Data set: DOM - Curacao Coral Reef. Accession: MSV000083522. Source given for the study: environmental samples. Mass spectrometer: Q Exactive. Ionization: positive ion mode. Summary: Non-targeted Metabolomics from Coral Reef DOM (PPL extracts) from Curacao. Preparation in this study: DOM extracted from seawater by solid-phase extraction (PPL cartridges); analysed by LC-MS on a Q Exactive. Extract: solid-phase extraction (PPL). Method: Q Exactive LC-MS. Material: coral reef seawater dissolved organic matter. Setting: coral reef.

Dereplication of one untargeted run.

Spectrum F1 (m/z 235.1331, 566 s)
81.0702 | 166 (C6H9+)
93.0699 | 135 (C7H9+)
95.0854 | 185 (C7H11+)
105.0698 | 235 (C8H9+)
107.0854 | 255 (C8H11+)
109.1012 | 139 (C8H13+)
119.0855 | 358 (C9H11+)
121.1011 | 231 (C9H13+)
123.1166 | 141 (C9H15+)
131.0854 | 198 (C10H11+)
133.1012 | 302 (C10H13+)
147.0806 | 147 (C10H11O+)
147.1167 | 336 (C11H15+)
157.1011 | 285 (C12H13+)
159.1168 | 387 (C12H15+)
161.0961 | 289 (C11H13O+)
161.1326 | 190 (C12H17+)
174.9908 | 227
175.0761 | 122 (C11H11O2+)
175.1117 | 620 (C12H15O+)
175.1479 | 320
179.0702 | 426 (C10H11O3+)
189.1275 | 341 (C13H17O+)
189.1639 | 307
203.1065 | 239 (C13H15O2+)
217.1226 | 376 (C14H17O2+)
217.1583 | 212
235.1326 | 999 (precursor)
Result: The ion is C14H19O3+. (p = 1.00)

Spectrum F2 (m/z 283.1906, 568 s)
81.0701 | 278 (C6H9+)
93.0699 | 299 (C7H9+)
95.0856 | 443 (C7H11+)
99.0441 | 999 (C5H7O2+)
105.0699 | 280 (C8H9+)
107.0855 | 272 (C8H11+)
109.0648 | 471 (C7H9O+)
121.1012 | 273 (C9H13+)
123.0805 | 402 (C8H11O+)
133.1010 | 371 (C10H13+)
135.0803 | 411 (C9H11O+)
145.1013 | 320 (C11H13+)
147.1170 | 258 (C11H15+)
151.1117 | 281 (C10H15O+)
163.1116 | 304 (C11H15O+)
173.1324 | 625 (C13H17+)
175.1118 | 457
187.1482 | 299 (C14H19+)
191.1068 | 301
191.1429 | 394 (C13H19O+)
197.1326 | 484 (C15H17+)
205.1221 | 412 (C13H17O2+)
215.1431 | 631 (C15H19O+)
233.1179 | 418
233.1535 | 843 (C15H21O2+)
247.1697 | 271 (C16H23O2+)
251.1283 | 310
251.1639 | 304 (C15H23O3+)
Result: Ion C16H27O4+, likely [M+H]+ of C16H26O4; structure open. (p = 0.85)

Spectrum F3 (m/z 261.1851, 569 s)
81.0701 | 124 (C6H9+)
91.0544 | 86 (C7H7+)
93.0699 | 76 (C7H9+)
95.0855 | 84 (C7H11+)
99.0803 | 130 (C6H11O+)
105.0699 | 75 (C8H9+)
107.0854 | 62 (C8H11+)
109.1013 | 91 (C8H13+)
119.0853 | 93 (C9H11+)
133.1010 | 104 (C10H13+)
145.1012 | 122 (C11H13+)
147.1167 | 77 (C11H15+)
157.1012 | 72 (C12H13+)
159.0803 | 101 (C11H11O+)
159.1169 | 140 (C12H15+)
173.0961 | 135 (C12H13O+)
173.1325 | 122 (C13H17+)
183.1167 | 116 (C14H15+)
187.0747 | 87
187.1117 | 160 (C13H15O+)
201.0904 | 152
201.1272 | 274 (C14H17O+)
215.1433 | 91 (C15H19O+)
229.0853 | 78
229.1219 | 195
243.1378 | 131
243.1744 | 92 (C17H23O+)
261.1850 | 999 (precursor)
Result: The ion is C17H25O2+. (p = 1.00)

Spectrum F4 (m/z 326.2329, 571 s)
91.0542 | 168 (C7H7+)
95.0855 | 155 (C7H11+)
107.0854 | 149 (C8H11+)
109.1011 | 160 (C8H13+)
111.0441 | 151 (C6H7O2+)
115.0390 | 337 (C5H7O3+)
119.0855 | 182 (C9H11+)
121.1010 | 225 (C9H13+)
129.0909 | 152 (C7H13O2+)
133.1011 | 263 (C10H13+)
135.1167 | 161 (C10H15+)
147.1169 | 199 (C11H15+)
149.0961 | 284 (C10H13O+)
161.0960 | 371 (C11H13O+)
175.1114 | 321 (C12H15O+)
179.1066 | 148 (C11H15O2+)
193.1224 | 210 (C12H17O2+)
207.1379 | 137 (C13H19O2+)
217.1220 | 174
235.1322 | 127
249.1847 | 430 (C16H25O2+)
263.2008 | 314 (C17H27O2+)
277.1439 | 249
277.1797 | 253 (C17H25O3+)
281.2108 | 999 (C17H29O3+)
291.1951 | 205 (C18H27O3+)
309.1691 | 130
309.2059 | 270 (C18H29O4+)
Result: The ion is C18H32NO4+. (p = 0.98)

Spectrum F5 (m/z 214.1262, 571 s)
102.0008 | 999 (C3H4NOS+)
141.0003 | 69
214.1259 | 458 (precursor)
Result: C11H19NOS, seen as [M+H]+; assigned to Octhilinone, CCCCCCCCn1sccc1=O. (p = 0.93).
Chance of each structure for C11H19NOS [M+H]+: Octhilinone, CCCCCCCCn1sccc1=O (0.93); other (0.07)

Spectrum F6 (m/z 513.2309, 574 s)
79.0543 | 15 (C6H7+)
91.0541 | 23 (C7H7+)
93.0698 | 15 (C7H9+)
95.0857 | 15 (C7H11+)
99.0438 | 14 (C5H7O2+)
105.0699 | 15 (C8H9+)
107.0852 | 22 (C8H11+)
109.0646 | 14 (C7H9O+)
119.0857 | 16 (C9H11+)
145.1012 | 14 (C11H13+)
149.0961 | 15 (C10H13O+)
161.0961 | 14 (C11H13O+)
195.0636 | 35 (C8H12NaO4+)
209.0784 | 144 (C9H14NaO4+)
213.0731 | 62 (C8H14NaO5+)
223.0943 | 131 (C10H16NaO4+)
227.0888 | 83 (C9H16NaO5+)
237.1093 | 27 (C11H18NaO4+)
295.1140 | 56
299.1085 | 45
309.1307 | 269 (C14H22NaO6+)
313.1252 | 156 (C13H22NaO7+)
323.1465 | 145 (C15H24NaO6+)
327.1419 | 54 (C14H24NaO7+)
399.1628 | 43 (C17H28NaO9+)
409.1830 | 199 (C19H30NaO8+)
413.1767 | 23
513.2300 | 999 (precursor)
Result: Ion C23H38NaO11+, likely [M+Na]+ of C23H38O11; structure open. (p = 0.93)

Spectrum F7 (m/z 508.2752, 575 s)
83.0493 | 999 (C5H7O+)
87.0441 | 238 (C4H7O2+)
91.0542 | 44 (C7H7+)
101.0597 | 501 (C5H9O2+)
115.0754 | 181 (C6H11O2+)
119.0704 | 98 (C5H11O3+)
155.0703 | 258 (C8H11O3+)
169.0860 | 384 (C9H13O3+)
173.0813 | 98 (C8H13O4+)
183.1019 | 45 (C10H15O3+)
187.0964 | 161 (C9H15O4+)
201.1122 | 63 (C10H17O4+)
205.1064 | 62 (C9H17O5+)
219.1219 | 49 (C10H19O5+)
273.1323 | 60 (C13H21O6+)
287.1482 | 50 (C14H23O6+)
305.1604 | 69 (C14H25O7+)
473.2783 | 49
490.3877 | 74
Result: Ion C23H42NO11+, likely [M+NH4]+ of C23H38O11; structure open. Likely class: Carboxylic acids and derivatives. (p = 0.96)

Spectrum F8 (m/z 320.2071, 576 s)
81.0700 | 63 (C6H9+)
83.0492 | 112 (C5H7O+)
83.0856 | 450 (C6H11+)
85.0648 | 56 (C5H9O+)
95.0855 | 106 (C7H11+)
97.0648 | 114 (C6H9O+)
101.0595 | 65 (C5H9O2+)
107.0854 | 57 (C8H11+)
109.1012 | 79 (C8H13+)
111.0440 | 999 (C6H7O2+)
111.0804 | 416 (C7H11O+)
115.0753 | 842 (C6H11O2+)
119.0853 | 62 (C9H11+)
129.0545 | 371 (C6H9O3+)
129.0910 | 114 (C7H13O2+)
133.1012 | 97 (C10H13+)
143.0702 | 877 (C7H11O3+)
143.1066 | 790 (C8H15O2+)
151.1118 | 56 (C10H15O+)
161.0808 | 938 (C7H13O4+)
179.1064 | 109
183.1167 | 59
217.1221 | 59 (C14H17O2+)
253.1428 | 67 (C14H21O4+)
257.1576 | 56
285.1484 | 62
285.1844 | 74
289.1648 | 214 (C14H25O6+)
Result: Ion C15H30NO6+, likely [M+NH4]+ of C15H26O6; structure open. (p = 0.99)
